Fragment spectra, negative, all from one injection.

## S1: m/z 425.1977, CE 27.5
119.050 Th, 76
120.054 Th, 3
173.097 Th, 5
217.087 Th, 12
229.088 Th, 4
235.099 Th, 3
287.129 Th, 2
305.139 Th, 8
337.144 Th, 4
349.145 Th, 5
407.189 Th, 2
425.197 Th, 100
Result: Composition C25H29O6-; not identified further. Confidence 1.00.
Fragment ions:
m/z 425.197 C25H29O6- (precursor)
m/z 349.145 C22H21O4- (C3H8O2 lost)
m/z 337.144 C21H21O4- (C4H8O2 lost)
m/z 305.139 C17H21O5-
m/z 235.099 C13H15O4-
m/z 229.088 C14H13O3-
m/z 217.087 C13H13O3-
m/z 173.097 C12H13O-
m/z 119.050 C8H7O-

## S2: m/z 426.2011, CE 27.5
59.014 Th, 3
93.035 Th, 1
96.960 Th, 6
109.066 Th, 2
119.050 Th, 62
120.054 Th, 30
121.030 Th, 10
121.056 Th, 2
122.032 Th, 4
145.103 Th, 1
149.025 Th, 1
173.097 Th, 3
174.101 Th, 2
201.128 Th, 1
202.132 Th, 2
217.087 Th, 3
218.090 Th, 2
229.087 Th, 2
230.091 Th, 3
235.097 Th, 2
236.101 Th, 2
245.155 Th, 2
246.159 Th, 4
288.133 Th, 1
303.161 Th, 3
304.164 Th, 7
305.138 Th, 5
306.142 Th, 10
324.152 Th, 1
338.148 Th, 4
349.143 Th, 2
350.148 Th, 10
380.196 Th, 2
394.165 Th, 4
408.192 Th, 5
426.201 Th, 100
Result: No confident match or formula.

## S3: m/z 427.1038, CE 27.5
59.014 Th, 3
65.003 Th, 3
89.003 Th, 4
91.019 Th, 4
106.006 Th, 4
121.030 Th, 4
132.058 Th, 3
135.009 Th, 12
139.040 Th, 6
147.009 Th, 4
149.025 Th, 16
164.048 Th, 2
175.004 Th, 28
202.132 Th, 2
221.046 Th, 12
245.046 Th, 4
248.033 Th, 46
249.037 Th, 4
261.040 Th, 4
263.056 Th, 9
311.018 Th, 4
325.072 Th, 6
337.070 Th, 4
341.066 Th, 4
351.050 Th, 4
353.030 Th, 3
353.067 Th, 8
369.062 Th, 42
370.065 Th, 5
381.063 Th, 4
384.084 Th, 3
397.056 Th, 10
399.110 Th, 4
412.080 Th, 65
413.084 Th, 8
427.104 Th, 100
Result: Composition C22H19O9-; not identified further. Confidence 1.00.
Fragment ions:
m/z 427.104 C22H19O9- (precursor)
m/z 412.080 C21H16O9-•
m/z 399.110 C21H19O8- (CO lost)
m/z 381.063 C20H13O8- (C2H6O lost)
m/z 369.062 C19H13O8- (C3H6O lost)
m/z 353.067 C19H13O7- (C3H6O2 lost)
m/z 341.066 C18H13O7- (C4H6O2 lost)
m/z 325.072 C18H13O6-
m/z 263.056 C13H11O6-
m/z 248.033 C12H8O6-•
m/z 245.046 C13H9O5-
m/z 221.046 C11H9O5-
m/z 149.025 C8H5O3-
m/z 139.040 C7H7O3-
m/z 121.030 C7H5O2-
m/z 65.003 C4HO-
m/z 59.014 C2H3O2-

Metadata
Source given for the study: Rhynchosia volubilis
MS platform: Q Exactive
Data set: Reference metabolome of Rhynchosia volubilis, several tissues, redundant spectra removed
